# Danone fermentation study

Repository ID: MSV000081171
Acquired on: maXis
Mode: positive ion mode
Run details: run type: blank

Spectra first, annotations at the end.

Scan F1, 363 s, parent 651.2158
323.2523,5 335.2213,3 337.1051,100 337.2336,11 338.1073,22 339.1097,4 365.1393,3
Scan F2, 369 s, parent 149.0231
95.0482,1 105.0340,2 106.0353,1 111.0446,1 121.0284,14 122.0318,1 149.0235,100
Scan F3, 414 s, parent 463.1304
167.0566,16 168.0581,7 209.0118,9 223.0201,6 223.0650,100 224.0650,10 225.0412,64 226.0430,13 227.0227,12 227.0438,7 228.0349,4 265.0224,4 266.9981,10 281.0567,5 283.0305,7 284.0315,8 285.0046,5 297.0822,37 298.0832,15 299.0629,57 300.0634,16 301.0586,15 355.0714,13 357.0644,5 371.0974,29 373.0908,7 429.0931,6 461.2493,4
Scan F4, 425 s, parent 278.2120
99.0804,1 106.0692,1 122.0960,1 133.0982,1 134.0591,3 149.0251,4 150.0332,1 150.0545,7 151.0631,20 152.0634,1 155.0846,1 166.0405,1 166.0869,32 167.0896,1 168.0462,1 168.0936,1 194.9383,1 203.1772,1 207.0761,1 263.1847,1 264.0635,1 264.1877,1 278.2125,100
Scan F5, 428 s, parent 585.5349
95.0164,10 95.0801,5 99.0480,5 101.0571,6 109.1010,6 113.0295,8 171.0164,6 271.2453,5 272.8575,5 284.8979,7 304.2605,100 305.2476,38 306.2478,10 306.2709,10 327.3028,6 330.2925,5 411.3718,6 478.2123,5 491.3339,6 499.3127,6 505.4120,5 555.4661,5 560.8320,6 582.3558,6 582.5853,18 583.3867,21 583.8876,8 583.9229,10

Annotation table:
F1 (651.2158): Ion formula C36H36NaO10+; adduct and structure open.
F2 (149.0231): Ion formula C8H5O3+; adduct and structure open.
Assigned peaks: 105.0340 C7H5O+ (CO2 lost); 121.0284 C7H5O2+ (CO lost); 149.0235 C8H5O3+ precursor
F3 (463.1304): Ion formula C23H22F3N2O3S+; adduct and structure open.
Assigned peaks: 223.0650 C14H8FN2+; 371.0974 C20H18FNO3S+•
F4 (278.2120): 2-Ethylhexyl 4-(dimethylamino)benzoate, CCCCC(CC)COC(=O)c1ccc(N(C)C)cc1; C17H27NO2, [M+H]+. No standard was run.
Structure candidates for C17H27NO2 [M+H]+, most likely first: 2-Ethylhexyl 4-(dimethylamino)benzoate, CCCCC(CC)COC(=O)c1ccc(N(C)C)cc1: 93%; none of these: 7%
Assigned peaks: 134.0591 C8H8NO+; 150.0545 C8H8NO2+; 151.0631 C8H9NO2+•; 166.0869 C9H12NO2+ from *OC(=O)c1ccc(N(C)C)cc1; 278.2125 C17H28NO2+ precursor
F5 (585.5349): Ion formula C36H70N2NaO2+; adduct and structure open. Another ion of the same compound would help confirm this.
Assigned peaks: 109.1010 C8H13+; 304.2605 C18H35NNaO+; 305.2476 C20H33O2+; 411.3718 C26H48N2Na+
